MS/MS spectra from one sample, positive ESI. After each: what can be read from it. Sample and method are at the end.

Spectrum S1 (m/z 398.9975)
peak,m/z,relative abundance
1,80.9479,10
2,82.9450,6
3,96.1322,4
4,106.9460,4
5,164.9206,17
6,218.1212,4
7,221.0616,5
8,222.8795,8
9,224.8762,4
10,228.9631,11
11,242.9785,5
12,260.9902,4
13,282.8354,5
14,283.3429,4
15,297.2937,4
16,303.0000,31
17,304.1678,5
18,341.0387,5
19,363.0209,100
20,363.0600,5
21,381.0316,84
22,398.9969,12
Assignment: Not annotated. Observed at 5.0 min.

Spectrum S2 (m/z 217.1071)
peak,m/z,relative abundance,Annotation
1,55.0546,4,C4H7+
2,57.0702,3,C4H9+
3,69.0700,18,C5H9+
4,70.0651,3,
5,71.0856,2,C5H11+
6,80.9477,3,
7,82.9447,4,
8,83.0491,6,C5H7O+
9,89.0597,9,C4H9O2+
10,101.0597,6,C5H9O2+
11,111.0441,21,C6H7O2+
12,111.1169,41,C8H15+
13,124.9375,8,
14,129.0549,11,C6H9O3+
15,129.0700,3,
16,129.1272,4,C8H17O+
17,133.0345,5,
18,138.9736,4,
19,155.0703,51,C8H11O3+
20,168.0373,4,
21,173.0809,57,C8H13O4+
22,187.1074,3,
23,198.9267,3,
24,198.9744,33,
25,199.0457,3,
26,199.0965,6,C10H15O4+
27,206.0447,3,
28,217.1066,100,precursor
Assignment: C10H17O5+; most likely C10H16O5 as [M+H]+. No structure assigned. (p = 0.82). Observed at 4.9 min.
Candidates, with the chance of each: 0.49 Lactone G (AA-DEG), O=C1CCCCC(=O)OCCOCCO1 as [M+H]+; 0.08 bis(2-hydroxyethyl) hexanedioate, O=C(CCCCC(=O)OCCO)OCCO as [M+H-H2O]+; 0.43 none of these

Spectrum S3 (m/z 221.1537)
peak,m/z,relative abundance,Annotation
1,57.0702,20,C4H9+
2,73.0285,23,C3H5O2+
3,79.0213,23,
4,85.0285,27,C4H5O2+
5,87.0441,19,C4H7O2+
6,91.0390,23,
7,97.0286,33,C5H5O2+
8,109.1012,17,C8H13+
9,111.0806,38,C7H11O+
10,121.0647,21,C8H9O+
11,127.0391,16,
12,133.0347,18,
13,137.0962,37,C9H13O+
14,148.0476,80,
15,149.0459,55,
16,153.0908,22,C9H13O2+
17,159.0653,42,
18,161.0964,61,C11H13O+
19,165.0912,52,C10H13O2+
20,175.0449,20,
21,175.1483,43,C13H19+
22,177.0429,23,
23,189.0425,17,
24,193.1590,100,C13H21O+
25,203.1131,81,
26,203.1429,17,C14H19O+
27,219.0534,17,
28,221.1535,70,precursor
Assignment: C14H21O2+; most likely C14H20O2 as [M+H]+. No structure assigned. (p = 0.90). Observed at 5.1 min.

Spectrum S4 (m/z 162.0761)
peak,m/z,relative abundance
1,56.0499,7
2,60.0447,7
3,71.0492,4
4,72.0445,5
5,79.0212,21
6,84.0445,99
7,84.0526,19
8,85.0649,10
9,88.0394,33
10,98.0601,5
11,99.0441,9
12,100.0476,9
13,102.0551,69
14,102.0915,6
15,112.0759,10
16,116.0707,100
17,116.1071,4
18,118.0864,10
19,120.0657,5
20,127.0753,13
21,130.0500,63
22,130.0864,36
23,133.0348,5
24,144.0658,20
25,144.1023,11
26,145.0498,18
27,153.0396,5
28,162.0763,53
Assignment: Unassigned. Observed at 4.6 min.

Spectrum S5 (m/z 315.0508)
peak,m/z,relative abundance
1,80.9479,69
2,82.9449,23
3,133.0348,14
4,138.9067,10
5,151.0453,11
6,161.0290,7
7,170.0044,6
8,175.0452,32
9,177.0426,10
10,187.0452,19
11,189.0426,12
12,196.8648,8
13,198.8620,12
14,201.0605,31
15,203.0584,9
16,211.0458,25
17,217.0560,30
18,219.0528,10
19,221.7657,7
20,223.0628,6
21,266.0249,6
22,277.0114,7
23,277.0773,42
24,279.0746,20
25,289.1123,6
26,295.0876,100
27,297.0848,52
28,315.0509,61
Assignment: Not annotated. Observed at 5.0 min.

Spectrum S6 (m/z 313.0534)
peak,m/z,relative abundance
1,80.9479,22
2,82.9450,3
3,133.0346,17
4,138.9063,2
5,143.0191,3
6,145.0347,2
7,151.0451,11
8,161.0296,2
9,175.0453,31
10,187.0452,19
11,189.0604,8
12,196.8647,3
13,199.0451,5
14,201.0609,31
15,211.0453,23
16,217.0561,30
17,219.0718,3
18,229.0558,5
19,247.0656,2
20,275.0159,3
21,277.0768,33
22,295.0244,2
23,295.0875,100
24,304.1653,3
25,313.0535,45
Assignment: Unassigned. Observed at 4.8 min.

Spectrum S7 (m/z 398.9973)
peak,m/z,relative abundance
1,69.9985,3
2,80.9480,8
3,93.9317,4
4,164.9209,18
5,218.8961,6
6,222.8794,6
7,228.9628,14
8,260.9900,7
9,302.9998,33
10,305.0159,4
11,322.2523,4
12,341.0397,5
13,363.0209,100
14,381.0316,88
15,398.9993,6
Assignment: Unassigned. Observed at 4.5 min.

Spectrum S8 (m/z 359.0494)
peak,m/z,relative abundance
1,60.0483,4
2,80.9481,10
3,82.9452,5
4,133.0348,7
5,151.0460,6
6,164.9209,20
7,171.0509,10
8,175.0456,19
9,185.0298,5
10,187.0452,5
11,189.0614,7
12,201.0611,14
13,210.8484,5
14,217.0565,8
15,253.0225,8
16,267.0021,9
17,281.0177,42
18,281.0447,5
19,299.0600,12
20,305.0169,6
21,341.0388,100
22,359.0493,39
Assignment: No confident match or formula. Observed at 5.0 min.

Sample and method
Listed for the study as a whole: Synechococcus, environmental samples
Mass spectrometer: Q Exactive HF
Preparation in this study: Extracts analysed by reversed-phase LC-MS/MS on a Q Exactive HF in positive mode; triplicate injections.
Method: positive mode LC-MS/MS, Q Exactive HF
Data set: DOM Interlab-LCMS 2021 - Lab24
